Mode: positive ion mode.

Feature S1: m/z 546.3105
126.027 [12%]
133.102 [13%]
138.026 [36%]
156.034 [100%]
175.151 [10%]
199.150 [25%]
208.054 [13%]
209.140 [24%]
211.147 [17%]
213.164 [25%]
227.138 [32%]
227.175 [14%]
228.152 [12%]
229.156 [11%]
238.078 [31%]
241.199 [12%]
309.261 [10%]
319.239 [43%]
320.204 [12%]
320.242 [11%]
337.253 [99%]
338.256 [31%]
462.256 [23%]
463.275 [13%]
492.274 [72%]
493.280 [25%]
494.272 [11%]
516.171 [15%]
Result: Likely formula C27H47NO8S ([M+H]+, ion C27H48NO8S+). Class: Steroids and steroid derivatives. (p = 0.92). RT = 4.2 min.
Structure candidates for C27H47NO8S [M+H]+, most likely first: CC(CCC(=O)NC(CO)CS(=O)(=O)O)C1CCC2C3C(O)CC4CC(O)CCC4(C)C3CC(O)C12C (45%) | CC(CCC(=O)NCC(O)CS(=O)(=O)O)C1CCC2C3C(O)CC4CC(O)CCC4(C)C3CC(O)C12C (in silico) (6%) | none of these (49%)
Fragment ions: m/z 493.280 C24H45O8S+ (C3H3N lost) | m/z 463.275 C23H43O7S+ (C4H5NO lost) | m/z 462.256 C22H40NO7S+ (C5H8O lost) | m/z 337.253 C24H33O+ | m/z 320.204 C19H30NOS+ | m/z 309.261 C20H37S+ | m/z 241.199 C15H29S+ | m/z 213.164 C16H21+ | m/z 211.147 C16H19+ | m/z 209.140 C9H21O5+ | m/z 199.150 C15H19+ | m/z 175.151 C10H23S+ | m/z 156.034 C3H10NO4S+ | m/z 133.102 C10H13+

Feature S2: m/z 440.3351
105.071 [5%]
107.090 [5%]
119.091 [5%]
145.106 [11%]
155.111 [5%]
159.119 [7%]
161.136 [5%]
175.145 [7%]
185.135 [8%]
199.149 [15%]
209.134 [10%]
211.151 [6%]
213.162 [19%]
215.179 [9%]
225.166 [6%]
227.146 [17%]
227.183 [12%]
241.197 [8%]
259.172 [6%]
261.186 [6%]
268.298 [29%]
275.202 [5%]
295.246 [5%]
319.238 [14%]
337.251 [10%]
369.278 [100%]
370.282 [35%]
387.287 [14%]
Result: The ion is C25H46NO5+. Class: Steroids and steroid derivatives. (p = 1.00). RT = 5.6 min.
Fragment ions: m/z 387.287 C25H39O3+ (2 H2O + NH3 lost) | m/z 369.278 C25H37O2+ (H9NO3 lost) | m/z 337.251 C24H33O+ (CH13NO4 lost) | m/z 268.298 C18H38N+ (C7H8O5 lost) | m/z 241.197 C18H25+ (C7H21NO5 lost) | m/z 225.166 C17H21+ | m/z 215.179 C16H23+ | m/z 209.134 C16H17+ | m/z 199.149 C15H19+ | m/z 105.071 C8H9+

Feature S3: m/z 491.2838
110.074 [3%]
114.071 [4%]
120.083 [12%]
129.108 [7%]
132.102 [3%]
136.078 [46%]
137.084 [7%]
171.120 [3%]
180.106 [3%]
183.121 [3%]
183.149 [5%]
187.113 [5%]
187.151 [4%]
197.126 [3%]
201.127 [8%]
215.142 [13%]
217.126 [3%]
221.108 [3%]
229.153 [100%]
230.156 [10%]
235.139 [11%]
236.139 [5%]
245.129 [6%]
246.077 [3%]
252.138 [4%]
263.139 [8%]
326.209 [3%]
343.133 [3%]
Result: The ion is C25H39N4O6+. (p = 0.99). RT = 3.1 min.
Fragment ions: m/z 263.139 C14H19N2O3+ | m/z 245.129 C14H17N2O2+ | m/z 236.139 C12H18N3O2+ | m/z 235.139 C8H19N4O4+ | m/z 229.153 C11H21N2O3+ | m/z 201.127 C14H17O+ | m/z 187.113 C13H15O+ | m/z 183.149 C10H19N2O+

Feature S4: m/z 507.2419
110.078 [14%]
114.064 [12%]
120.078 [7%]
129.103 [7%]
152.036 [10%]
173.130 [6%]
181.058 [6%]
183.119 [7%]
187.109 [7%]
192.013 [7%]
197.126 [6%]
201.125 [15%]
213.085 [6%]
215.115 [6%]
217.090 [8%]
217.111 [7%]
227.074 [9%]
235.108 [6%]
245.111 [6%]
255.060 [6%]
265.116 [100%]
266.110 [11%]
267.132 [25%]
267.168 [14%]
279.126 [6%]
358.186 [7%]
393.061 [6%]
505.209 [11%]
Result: The ion is C22H36N4NaO8+. Another ion of the same compound would help confirm this. (p = 0.94). RT = 2.5 min.
Fragment ions: m/z 279.126 C7H20N4NaO6+ | m/z 129.103 C6H13N2O+

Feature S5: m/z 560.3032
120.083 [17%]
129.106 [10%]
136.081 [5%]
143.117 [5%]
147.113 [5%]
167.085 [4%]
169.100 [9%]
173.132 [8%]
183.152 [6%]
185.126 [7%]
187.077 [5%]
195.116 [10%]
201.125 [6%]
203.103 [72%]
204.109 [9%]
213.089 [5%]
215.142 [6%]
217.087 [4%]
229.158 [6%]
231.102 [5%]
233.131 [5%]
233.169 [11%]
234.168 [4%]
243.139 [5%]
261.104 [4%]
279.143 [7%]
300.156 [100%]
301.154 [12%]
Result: Likely formula C28H41N5O7 ([M+H]+, ion C28H42N5O7+). (p = 0.94). RT = 2.9 min.
Structure candidates for C28H41N5O7 [M+H]+, most likely first: CCC(C)C(NC(=O)C(N)Cc1ccccc1)C(=O)N1CCCC1C(=O)N1CCCC1C(=O)NC(CO)C(=O)O (in silico) (9%) | CCC(C)C(N)C(=O)NC(Cc1ccccc1)C(=O)N1CCCC1C(=O)N1CCCC1C(=O)NC(CO)C(=O)O (in silico) (7%) | CC(C)CC(NC(=O)C(N)Cc1ccccc1)C(=O)N1CCCC1C(=O)N1CCCC1C(=O)NC(CO)C(=O)O (in silico) (3%) | none of these (81%)
Fragment ions: m/z 301.154 C17H21N2O3+ | m/z 300.156 C13H22N3O5+ | m/z 261.104 C17H13N2O+ | m/z 243.139 C16H19O2+ | m/z 233.131 C18H17+ | m/z 231.102 C14H15O3+ | m/z 229.158 C16H21O+ | m/z 217.087 C13H13O3+ | m/z 203.103 C8H15N2O4+ | m/z 201.125 C9H17N2O3+ | m/z 195.116 C15H15+ | m/z 187.077 C12H11O2+ | m/z 173.132 C13H17+ | m/z 169.100 C13H13+ | m/z 167.085 C13H11+ | m/z 147.113 C6H15N2O2+ | m/z 143.117 C7H15N2O+

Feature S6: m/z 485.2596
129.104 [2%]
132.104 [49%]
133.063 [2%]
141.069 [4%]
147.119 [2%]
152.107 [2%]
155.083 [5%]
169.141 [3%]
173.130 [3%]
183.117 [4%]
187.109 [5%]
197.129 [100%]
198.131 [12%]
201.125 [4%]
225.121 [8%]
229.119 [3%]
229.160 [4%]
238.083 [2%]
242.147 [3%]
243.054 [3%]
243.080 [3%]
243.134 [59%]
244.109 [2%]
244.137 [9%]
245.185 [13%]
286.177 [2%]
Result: The ion is C22H37N4O8+. (p = 0.98). RT = 2.5 min.
Fragment ions: m/z 245.185 C12H25N2O3+ | m/z 243.134 C11H19N2O4+ | m/z 201.125 C9H17N2O3+ | m/z 197.129 C10H17N2O2+ | m/z 187.109 C8H15N2O3+ | m/z 155.083 C7H11N2O2+

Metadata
Source given for the study: animalia
Mass spectrometer: maXis
Preparation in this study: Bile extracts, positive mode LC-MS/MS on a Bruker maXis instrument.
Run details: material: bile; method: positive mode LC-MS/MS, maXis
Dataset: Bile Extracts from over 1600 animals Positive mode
